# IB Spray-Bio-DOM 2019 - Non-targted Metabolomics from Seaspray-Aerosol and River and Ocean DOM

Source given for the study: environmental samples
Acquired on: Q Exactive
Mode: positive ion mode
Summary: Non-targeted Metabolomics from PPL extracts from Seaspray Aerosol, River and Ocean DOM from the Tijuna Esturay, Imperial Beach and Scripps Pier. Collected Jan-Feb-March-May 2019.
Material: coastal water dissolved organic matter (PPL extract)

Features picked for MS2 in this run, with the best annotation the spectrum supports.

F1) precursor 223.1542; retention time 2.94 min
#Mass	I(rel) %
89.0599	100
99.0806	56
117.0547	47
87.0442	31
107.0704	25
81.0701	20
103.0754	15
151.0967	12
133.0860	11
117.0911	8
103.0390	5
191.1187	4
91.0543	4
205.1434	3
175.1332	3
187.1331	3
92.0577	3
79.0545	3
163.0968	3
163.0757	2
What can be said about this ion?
Likely formula C10H22O5 ([M+H]+, ion C10H23O5+).
Fragment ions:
81.0701 = C6H9+ loss of C4H14O5
87.0442 = C4H7O2+ loss of C6H16O3
89.0599 = C4H9O2+ loss of C6H14O3
99.0806 = C6H11O+ loss of C4H12O4
103.0390 = C4H7O3+ loss of C6H16O2
103.0754 = C5H11O2+ loss of C5H12O3
107.0704 = C4H11O3+ loss of C6H12O2
117.0547 = C5H9O3+ loss of C5H14O2
117.0911 = C6H13O2+ loss of C4H10O3
151.0967 = C6H15O4+ loss of C4H8O

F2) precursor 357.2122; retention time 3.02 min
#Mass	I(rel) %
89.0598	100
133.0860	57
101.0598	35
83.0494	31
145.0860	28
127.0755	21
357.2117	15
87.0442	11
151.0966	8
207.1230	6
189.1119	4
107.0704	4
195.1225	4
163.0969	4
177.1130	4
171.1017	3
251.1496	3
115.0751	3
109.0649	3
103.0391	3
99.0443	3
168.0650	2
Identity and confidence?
Likely formula C15H32O9 ([M+H]+, ion C15H33O9+). Likely class: Organooxygen compounds.
Fragment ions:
83.0494 = C5H7O+
87.0442 = C4H7O2+
89.0598 = C4H9O2+
101.0598 = C5H9O2+
107.0704 = C4H11O3+
127.0755 = C7H11O2+
145.0860 = C7H13O3+
151.0966 = C6H15O4+
189.1119 = C9H17O4+ loss of C6H16O5
207.1230 = C9H19O5+ loss of C6H14O4
357.2117 = C15H33O9+ precursor

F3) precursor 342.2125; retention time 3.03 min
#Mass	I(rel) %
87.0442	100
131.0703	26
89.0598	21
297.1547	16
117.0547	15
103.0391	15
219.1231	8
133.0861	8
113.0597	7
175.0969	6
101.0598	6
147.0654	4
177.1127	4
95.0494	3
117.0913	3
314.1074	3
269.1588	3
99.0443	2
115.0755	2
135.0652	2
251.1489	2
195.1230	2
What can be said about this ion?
Likely formula C14H28O8 ([M+NH4]+, ion C14H32NO8+).
Fragment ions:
87.0442 = C4H7O2+
89.0598 = C4H9O2+
101.0598 = C5H9O2+
103.0391 = C4H7O3+
113.0597 = C6H9O2+
117.0547 = C5H9O3+
131.0703 = C6H11O3+
147.0654 = C6H11O4+ loss of C8H21NO4
175.0969 = C8H15O4+ loss of C6H17NO4
297.1547 = C12H25O8+ loss of C2H7N
Possible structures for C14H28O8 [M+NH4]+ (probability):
CCOC(=O)COCCOCCOCCOCCOCCO: 0.13
formylmethyl hexaethylene glycol, O=CCOCCOCCOCCOCCOCCOCCO: 0.09
not listed: 0.78

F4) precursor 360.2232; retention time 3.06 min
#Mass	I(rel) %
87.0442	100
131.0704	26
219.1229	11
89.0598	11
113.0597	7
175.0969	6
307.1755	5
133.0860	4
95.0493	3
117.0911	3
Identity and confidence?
Composition C14H34NO9+; not identified further. This ion alone may not settle the call.
Fragment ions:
87.0442 = C4H7O2+
89.0598 = C4H9O2+
113.0597 = C6H9O2+
131.0704 = C6H11O3+
175.0969 = C8H15O4+ loss of C6H19NO5
307.1755 = C14H27O7+ loss of 2 H2O + NH3

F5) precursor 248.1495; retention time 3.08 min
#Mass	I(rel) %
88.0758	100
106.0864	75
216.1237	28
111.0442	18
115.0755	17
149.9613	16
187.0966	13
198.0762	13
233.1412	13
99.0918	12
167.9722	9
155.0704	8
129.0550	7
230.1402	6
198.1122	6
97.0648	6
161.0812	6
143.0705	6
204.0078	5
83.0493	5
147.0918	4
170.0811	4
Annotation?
Likely formula C11H21NO5 ([M+H]+, ion C11H22NO5+).
Fragment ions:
83.0493 = C5H7O+ loss of C6H15NO4
88.0758 = C4H10NO+ loss of C7H12O4
97.0648 = C6H9O+ loss of C5H13NO4
106.0864 = C4H12NO2+ loss of C7H10O3
111.0442 = C6H7O2+ loss of C5H15NO3
115.0755 = C6H11O2+ loss of C5H11NO3
129.0550 = C6H9O3+ loss of C5H13NO2
143.0705 = C7H11O3+ loss of C4H11NO2
155.0704 = C8H11O3+ loss of C3H11NO2
161.0812 = C7H13O4+ loss of C4H9NO
187.0966 = C9H15O4+ loss of C2H7NO
198.1122 = C10H16NO3+ loss of CH6O2
216.1237 = C10H18NO4+ loss of CH4O
Possible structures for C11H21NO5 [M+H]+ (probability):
7-[bis(2-hydroxyethyl)amino]-7-oxoheptanoic acid, O=C(O)CCCCCC(=O)N(CCO)CCO: 0.08
O=C(O)CCCCCC(=O)OCCNCCO (in silico): 0.06
not listed: 0.86

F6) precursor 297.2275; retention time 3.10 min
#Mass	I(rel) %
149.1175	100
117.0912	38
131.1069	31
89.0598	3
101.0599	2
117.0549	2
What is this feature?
Composition C14H33O6+; not identified further.
Fragment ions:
117.0912 = C6H13O2+ loss of C8H20O4
131.1069 = C7H15O2+ loss of C7H18O4
149.1175 = C7H17O3+ loss of C7H16O3

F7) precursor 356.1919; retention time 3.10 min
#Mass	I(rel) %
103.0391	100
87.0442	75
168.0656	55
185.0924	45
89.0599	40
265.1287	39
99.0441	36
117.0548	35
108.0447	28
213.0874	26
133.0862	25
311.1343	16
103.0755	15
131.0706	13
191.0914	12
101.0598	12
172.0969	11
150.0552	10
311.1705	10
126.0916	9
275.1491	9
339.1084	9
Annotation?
Composition C14H30NO9+; not identified further.
Fragment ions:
87.0442 = C4H7O2+
89.0599 = C4H9O2+
99.0441 = C5H7O2+
101.0598 = C5H9O2+
103.0391 = C4H7O3+
103.0755 = C5H11O2+
117.0548 = C5H9O3+
131.0706 = C6H11O3+
150.0552 = C8H8NO2+
168.0656 = C8H10NO3+ loss of C6H20O6
172.0969 = C8H14NO3+ loss of C6H16O6
191.0914 = C8H15O5+ loss of C6H15NO4
265.1287 = C11H21O7+ loss of C3H9NO2
275.1491 = C13H23O6+ loss of CH7NO3
311.1343 = C12H23O9+ loss of C2H7N
311.1705 = C13H27O8+ loss of CH3NO

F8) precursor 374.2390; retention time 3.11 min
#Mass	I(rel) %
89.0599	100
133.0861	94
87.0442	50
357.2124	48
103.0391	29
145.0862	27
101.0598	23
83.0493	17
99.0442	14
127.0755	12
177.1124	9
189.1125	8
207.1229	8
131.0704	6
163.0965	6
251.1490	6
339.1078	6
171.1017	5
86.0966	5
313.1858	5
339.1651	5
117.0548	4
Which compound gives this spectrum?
Likely formula C15H32O9 ([M+NH4]+, ion C15H36NO9+). Likely class: Glycerolipids.
Fragment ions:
83.0493 = C5H7O+
87.0442 = C4H7O2+
89.0599 = C4H9O2+
99.0442 = C5H7O2+
101.0598 = C5H9O2+
103.0391 = C4H7O3+
117.0548 = C5H9O3+
127.0755 = C7H11O2+
131.0704 = C6H11O3+
145.0862 = C7H13O3+
163.0965 = C7H15O4+
171.1017 = C9H15O3+
177.1124 = C8H17O4+ loss of C7H19NO5
189.1125 = C9H17O4+ loss of C6H19NO5
313.1858 = C13H29O8+ loss of C2H7NO
357.2124 = C15H33O9+ loss of NH3

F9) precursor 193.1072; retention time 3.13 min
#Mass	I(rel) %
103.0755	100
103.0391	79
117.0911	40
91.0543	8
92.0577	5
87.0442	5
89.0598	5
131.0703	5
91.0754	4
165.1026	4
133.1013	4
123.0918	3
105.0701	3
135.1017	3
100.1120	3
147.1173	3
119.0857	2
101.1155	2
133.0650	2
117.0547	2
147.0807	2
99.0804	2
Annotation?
Likely formula C8H16O5 ([M+H]+, ion C8H17O5+).
Fragment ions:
87.0442 = C4H7O2+ loss of C4H10O3
89.0598 = C4H9O2+ loss of C4H8O3
91.0543 = C7H7+ loss of CH10O5
91.0754 = C4H11O2+ loss of C4H6O3
103.0391 = C4H7O3+ loss of C4H10O2
103.0755 = C5H11O2+ loss of C3H6O3
117.0911 = C6H13O2+ loss of C2H4O3
131.0703 = C6H11O3+ loss of C2H6O2

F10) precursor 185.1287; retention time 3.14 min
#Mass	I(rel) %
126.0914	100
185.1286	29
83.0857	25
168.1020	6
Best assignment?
Composition C9H17N2O2+; not identified further.
Fragment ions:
83.0857 = C6H11+ loss of C3H6N2O2
126.0914 = C7H12NO+ loss of C2H5NO
168.1020 = C9H14NO2+ loss of NH3
185.1286 = C9H17N2O2+ precursor

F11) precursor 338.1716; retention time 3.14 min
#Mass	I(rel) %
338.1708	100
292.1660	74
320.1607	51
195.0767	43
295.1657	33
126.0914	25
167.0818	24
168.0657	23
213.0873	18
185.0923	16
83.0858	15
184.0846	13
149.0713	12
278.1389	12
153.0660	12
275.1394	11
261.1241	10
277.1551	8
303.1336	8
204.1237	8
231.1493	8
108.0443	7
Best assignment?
Composition C16H24N3O5+; not identified further.
Fragment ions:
83.0858 = C6H11+
108.0443 = C6H6NO+
126.0914 = C7H12NO+
149.0713 = C8H9N2O+ loss of C8H15NO4
153.0660 = C7H9N2O2+ loss of C9H15NO3
167.0818 = C8H11N2O2+ loss of C8H13NO3
168.0657 = C8H10NO3+ loss of C8H14N2O2
184.0846 = C8H12N2O3+•
185.0923 = C8H13N2O3+ loss of C8H11NO2
195.0767 = C9H11N2O3+ loss of C7H13NO2
204.1237 = C9H18NO4+ loss of C7H6N2O
213.0873 = C9H13N2O4+ loss of C7H11NO
231.1493 = C14H19N2O+ loss of C2H5NO4
261.1241 = C14H17N2O3+ loss of C2H7NO2
275.1394 = C15H19N2O3+ loss of CH5NO2
277.1551 = C15H21N2O3+ loss of CH3NO2
278.1389 = C15H20NO4+ loss of CH4N2O
292.1660 = C15H22N3O3+ loss of CH2O2
295.1657 = C15H23N2O4+ loss of HNCO
303.1336 = C16H19N2O4+ loss of H2O + NH3
320.1607 = C16H22N3O4+ loss of H2O
338.1708 = C16H24N3O5+ precursor

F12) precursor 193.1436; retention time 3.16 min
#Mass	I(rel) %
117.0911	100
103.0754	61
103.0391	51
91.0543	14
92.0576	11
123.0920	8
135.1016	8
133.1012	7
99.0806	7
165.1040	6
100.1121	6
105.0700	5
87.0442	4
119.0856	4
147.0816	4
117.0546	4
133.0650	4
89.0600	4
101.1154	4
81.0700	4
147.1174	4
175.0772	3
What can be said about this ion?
Likely formula C9H20O4 ([M+H]+, ion C9H21O4+). Likely class: Organooxygen compounds.
Fragment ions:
87.0442 = C4H7O2+ loss of C5H14O2
89.0600 = C4H9O2+ loss of C5H12O2
91.0543 = C7H7+ loss of C2H14O4
99.0806 = C6H11O+ loss of C3H10O3
103.0391 = C4H7O3+ loss of C5H14O
103.0754 = C5H11O2+ loss of C4H10O2
105.0700 = C8H9+ loss of CH12O4
117.0911 = C6H13O2+ loss of C3H8O2
135.1016 = C6H15O3+ loss of C3H6O
